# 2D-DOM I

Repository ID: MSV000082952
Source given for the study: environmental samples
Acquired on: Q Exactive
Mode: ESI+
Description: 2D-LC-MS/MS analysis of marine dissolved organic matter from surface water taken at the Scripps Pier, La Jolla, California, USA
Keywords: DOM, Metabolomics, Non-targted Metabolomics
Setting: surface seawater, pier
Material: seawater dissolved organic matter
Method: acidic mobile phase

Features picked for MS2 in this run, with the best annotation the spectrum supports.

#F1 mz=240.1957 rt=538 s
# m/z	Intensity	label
95.0862	1000	C7H11+
81.0705	680	C6H9+
121.1016	475	C9H13+
109.1015	394	C8H13+
107.0860	366	C8H11+
93.0703	319	C7H9+
135.1170	318	C10H15+
223.1690	275	C14H23O2+
187.1486	267	C14H19+
131.0856	159	C10H11+
177.1643	154	C13H21+
240.1953	151	C14H26NO2+ precursor
79.0549	146	C6H7+
145.1014	125	C11H13+
205.1603	102
83.0860	95	C6H11+
151.1483	93	C11H19+
105.0700	93	C8H9+
123.0807	91	C8H11O+
223.1196	87
161.1328	85	C12H17+
97.0654	80	C6H9O+
What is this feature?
Composition C14H26NO2+; not identified further.

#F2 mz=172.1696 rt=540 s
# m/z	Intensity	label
172.1696	1000	C10H22NO+ precursor
88.0763	204	C4H10NO+
102.0918	103	C5H12NO+
116.1073	32	C6H14NO+
130.0615	27
148.9770	22
89.0714	19
85.1017	11	C6H13+
100.0764	8	C5H10NO+
130.9663	8
130.1592	8
95.0860	7
81.0703	6
88.9528	6
130.1230	6
85.0651	6
90.0750	5
86.0604	5
Identity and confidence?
Likely formula C10H21NO ([M+H]+, ion C10H22NO+).
Ranked candidates for C10H21NO [M+H]+: Decanamide, CCCCCCCCCC(N)=O (12%) | N,N-Dimethyloctanamide, CCCCCCCC(=O)N(C)C (7%) | not listed (81%)

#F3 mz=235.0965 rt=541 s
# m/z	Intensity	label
235.0965	1000	C13H15O4+ precursor
175.0754	217	C11H11O2+
147.0805	217	C10H11O+
109.0288	182	C6H5O2+
119.0858	159	C9H11+
161.0598	154	C10H9O2+
204.0782	151	C12H12O3+•
123.0443	141	C7H7O2+
81.0341	125	C5H5O+
95.0497	122	C6H7O+
133.0648	96	C9H9O+
175.1311	94
170.9575	73
203.0702	63	C12H11O3+
205.0493	60	C11H9O4+
220.0730	44	C12H12O4+•
91.0548	42	C7H7+
105.0702	39	C8H9+
207.1573	33
152.9471	33
111.0443	29	C6H7O2+
189.1463	28
Identity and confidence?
Composition C13H15O4+; not identified further.

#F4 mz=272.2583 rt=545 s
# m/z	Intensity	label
254.2478	1000	C16H32NO+
272.2585	473	C16H34NO2+ precursor
199.0966	253
100.0761	132	C5H10NO+
104.0710	64	C4H10NO2+
86.0606	54	C4H8NO+
135.0806	42
195.1380	41
181.0860	38
151.1119	27
237.1845	26
231.1352	24
139.0754	20
127.1123	19
163.0754	17
137.0963	13
118.0866	12
83.0497	12
255.1591	12
Annotation?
Likely formula C16H33NO2 ([M+H]+, ion C16H34NO2+).

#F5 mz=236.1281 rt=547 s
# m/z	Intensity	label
218.1176	1000	C13H16NO2+
186.0914	831	C12H12NO+
134.0965	421	C9H12N+
158.0965	368	C11H12N+
159.0652	161
120.0811	60	C8H10N+
176.1071	58	C11H14NO+
177.1150	57
143.0729	38
118.0653	36
221.1202	22
107.0722	18
136.0746	17
204.1034	10
133.0878	10
What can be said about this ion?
Likely formula C13H17NO3 ([M+H]+, ion C13H18NO3+).

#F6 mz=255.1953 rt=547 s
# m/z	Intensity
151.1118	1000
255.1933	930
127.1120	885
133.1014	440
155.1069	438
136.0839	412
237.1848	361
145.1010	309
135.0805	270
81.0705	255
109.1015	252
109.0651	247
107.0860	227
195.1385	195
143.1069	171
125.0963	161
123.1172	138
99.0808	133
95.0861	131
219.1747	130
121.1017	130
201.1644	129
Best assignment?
Not annotated.

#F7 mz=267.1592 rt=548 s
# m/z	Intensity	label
267.1597	1000	C15H23O4+ precursor
151.0756	891	C9H11O2+
253.1438	720	C14H21O4+
235.1332	554	C14H19O3+
179.0705	479	C10H11O3+
179.1433	125	C12H19O+
207.1381	108	C13H19O2+
141.0550	71	C7H9O3+
109.0651	68	C7H9O+
123.0808	64	C8H11O+
197.0815	43	C10H13O4+
189.1273	41	C13H17O+
147.1173	40	C11H15+
95.0860	38	C7H11+
137.0238	35
109.1017	32
161.1329	28
119.0857	27
123.1172	25
91.0549	24
123.0444	21
169.0868	19
Best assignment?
Likely formula C15H22O4 ([M+H]+, ion C15H23O4+).

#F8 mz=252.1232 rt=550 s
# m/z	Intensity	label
151.0755	1000	C9H11O2+
193.0862	741	C11H13O3+
175.0756	233	C11H11O2+
157.0649	136	C11H9O+
123.0444	119	C7H7O2+
235.0966	69	C13H15O4+
252.1217	42	C13H18NO4+ precursor
80.9486	39
133.0648	30
105.0703	25
87.0809	23
117.0912	13
104.1071	12
What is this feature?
Composition C13H18NO4+; not identified further. Likely class: Phenol esters.

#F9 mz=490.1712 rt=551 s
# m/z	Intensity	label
149.0235	1000	C8H5O3+
193.0498	782	C10H9O4+
473.1447	436	C24H25O10+
89.0604	393	C4H9O2+
281.1021	268	C14H17O6+
237.0759	261	C12H13O5+
133.0863	101	C6H13O3+
340.0297	38
152.8588	37
177.9241	36
103.0208	36
124.8882	32
What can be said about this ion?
Likely formula C24H24O10 ([M+NH4]+, ion C24H28NO10+). Likely class: Carboxylic acids and derivatives.
Ranked candidates for C24H24O10 [M+NH4]+: O=C1OCCOCCOC(=O)c2ccccc2C(=O)OCCOCCOC(=O)c2ccccc21 (30%) | O=C1OCCOCCOC(=O)c2ccc(cc2)C(=O)OCCOCCOC(=O)c2ccc1cc2 (24%) | not listed (46%)

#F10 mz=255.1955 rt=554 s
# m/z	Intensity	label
237.1850	1000	C15H25O2+
191.1796	671	C14H23+
109.1017	617	C8H13+
121.1015	440	C9H13+
219.1744	430	C15H23O+
255.1938	343	C15H27O3+ precursor
107.0860	342	C8H11+
95.0861	321	C7H11+
209.1174	294
179.1432	258	C12H19O+
177.1641	245	C13H21+
161.1327	237	C12H17+
135.1170	235	C10H15+
137.0963	230	C9H13O+
151.1119	201	C10H15O+
113.0601	170	C6H9O2+
175.1480	155	C13H19+
177.1274	148	C12H17O+
123.0809	126	C8H11O+
201.1639	126	C15H21+
163.1482	120	C12H19+
123.1169	106	C9H15+
Annotation?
Composition C15H27O3+; not identified further.

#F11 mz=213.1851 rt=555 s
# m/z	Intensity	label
95.0861	1000	C7H11+
135.1170	839	C10H15+
121.1015	812
177.1640	752	C13H21+
107.0860	593	C8H11+
137.1326	543	C10H17+
81.0706	531	C6H9+
109.1016	394	C8H13+
93.0704	294	C7H9+
83.0862	179	C6H11+
213.1852	147	C13H25O2+ precursor
97.1017	141	C7H13+
85.0655	120	C5H9O+
153.1274	118	C10H17O+
149.1323	107	C11H17+
88.0763	78
125.0963	78	C8H13O+
99.0811	77	C6H11O+
79.0550	69	C6H7+
151.1484	69	C11H19+
113.0968	60	C7H13O+
83.0498	59	C5H7O+
Annotation?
Likely formula C13H24O2 ([M+H]+, ion C13H25O2+).

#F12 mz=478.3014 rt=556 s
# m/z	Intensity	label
443.2645	1000	C23H39O8+
129.0549	532	C6H9O3+
111.0446	434	C6H7O2+
229.1432	357	C12H21O4+
147.0654	352	C6H11O4+
101.0603	273	C5H9O2+
211.1332	242	C12H19O3+
83.0862	206	C6H11+
215.1282	190	C11H19O4+
315.2169	112	C17H31O5+
357.1908	91
141.0911	66	C8H13O2+
83.0499	55	C5H7O+
339.1822	47
101.0968	39
193.1224	38
179.1076	36
297.2069	33
407.2460	21
175.0755	19
197.1173	16
409.3029	15
Best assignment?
Likely formula C23H40O9 ([M+NH4]+, ion C23H44NO9+).

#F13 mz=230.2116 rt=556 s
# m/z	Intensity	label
213.1852	1000	C13H25O2+
177.1640	671	C13H21+
137.1328	383	C10H17+
95.0861	320	C7H11+
121.1016	258	C9H13+
135.1171	226	C10H15+
81.0706	165	C6H9+
97.1017	154	C7H13+
107.0859	146	C8H11+
109.1016	132	C8H13+
151.1483	78	C11H19+
85.0654	59	C5H9O+
93.0705	53	C7H9+
111.1173	52	C8H15+
83.0863	50	C6H11+
153.1279	49	C10H17O+
188.1072	47
99.0810	47	C6H11O+
155.1433	38
125.0965	38
149.1327	36
195.1754	36
What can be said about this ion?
Composition C13H28NO2+; not identified further. Likely class: Organooxygen compounds.

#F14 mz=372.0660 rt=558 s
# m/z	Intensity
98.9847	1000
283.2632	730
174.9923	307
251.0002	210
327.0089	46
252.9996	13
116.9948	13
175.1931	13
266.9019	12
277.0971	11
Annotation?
Unassigned.

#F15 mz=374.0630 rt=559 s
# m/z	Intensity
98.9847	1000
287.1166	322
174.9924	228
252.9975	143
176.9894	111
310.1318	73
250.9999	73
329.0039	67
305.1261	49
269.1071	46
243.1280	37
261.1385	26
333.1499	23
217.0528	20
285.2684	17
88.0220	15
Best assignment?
No annotation.

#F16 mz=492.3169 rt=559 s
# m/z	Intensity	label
129.0548	1000	C6H9O3+
147.0653	836	C6H11O4+
111.0445	827	C6H7O2+
229.1435	826	C12H21O4+
211.1330	771	C12H19O3+
83.0862	730	C6H11+
101.0602	544	C5H9O2+
457.2798	402	C24H41O8+
141.0910	234	C8H13O2+
357.1909	164
439.2688	153
193.1223	107	C12H17O2+
347.2428	103	C18H35O6+
329.2331	95	C18H33O5+
83.0498	91	C5H7O+
339.1799	89
101.0968	70	C6H13O+
363.1721	64
247.1541	54	C12H23O5+
147.1168	51	C11H15+
175.1115	45	C12H15O+
447.3469	38
Annotation?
Likely formula C24H42O9 ([M+NH4]+, ion C24H46NO9+).
Ranked candidates for C24H42O9 [M+NH4]+: O=C(O)CCCCC(=O)OCCCCCCOC(=O)CCCCC(=O)OCCCCCCO (in silico) (15%) | not listed (85%)

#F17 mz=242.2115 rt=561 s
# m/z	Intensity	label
242.2121	1000	C14H28NO2+ precursor
210.1854	261	C13H24NO+
95.0861	231	C7H11+
109.1017	152	C8H13+
175.1484	130	C13H19+
83.0863	103	C6H11+
81.0706	102	C6H9+
93.0705	97	C7H9+
225.1849	97	C14H25O2+
133.1012	86	C10H13+
119.0855	68	C9H11+
107.0862	56	C8H11+
214.1235	50
149.1329	46	C11H17+
91.0548	45	C7H7+
105.0704	43	C8H9+
97.1018	38	C7H13+
120.0811	37	C8H10N+
193.1594	36	C13H21O+
121.1016	36	C9H13+
147.1169	34	C11H15+
192.1750	34	C13H22N+
What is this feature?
Composition C14H28NO2+; not identified further.

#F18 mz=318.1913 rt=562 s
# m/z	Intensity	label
113.0602	1000	C6H9O2+
241.1436	207	C13H21O4+
177.0912	159
121.1016	155	C9H13+
269.1385	131	C14H21O5+
181.1225	129	C11H17O2+
209.1176	116	C12H17O3+
191.1068	96	C12H15O2+
161.0268	70
149.0961	45	C10H13O+
277.1416	30
131.0859	24
273.1523	17
143.0161	11
129.0549	11
183.1747	11
Best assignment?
Likely formula C15H24O6 ([M+NH4]+, ion C15H28NO6+).
Ranked candidates for C15H24O6 [M+NH4]+: 2-[2-(2-prop-2-enoyloxypropoxy)propoxy]propyl prop-2-enoate, C=CC(=O)OCC(C)OCC(C)OCC(C)OC(=O)C=C (7%) | C=C(C)C(=O)OCCOCCCOCCOC(=O)C(=C)C (4%) | not listed (89%)

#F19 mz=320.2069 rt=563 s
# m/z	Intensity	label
183.1382	1000	C11H19O2+
243.1593	800	C13H23O4+
271.1541	624	C14H23O5+
179.1068	469
151.1119	415	C10H15O+
211.1331	389	C12H19O3+
123.1171	248	C9H15+
193.1225	197	C12H17O2+
133.1015	106	C10H13+
81.0705	31
109.1017	23
161.0964	20
95.0861	18
91.0548	13
80.9486	12
113.0601	12
137.0964	12
93.0707	10
Annotation?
Composition C15H30NO6+; not identified further. Likely class: Fatty Acyls.

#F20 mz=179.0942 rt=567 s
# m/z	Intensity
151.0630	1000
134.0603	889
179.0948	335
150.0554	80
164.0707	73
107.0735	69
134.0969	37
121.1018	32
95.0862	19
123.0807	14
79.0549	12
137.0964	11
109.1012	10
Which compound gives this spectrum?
Not annotated.
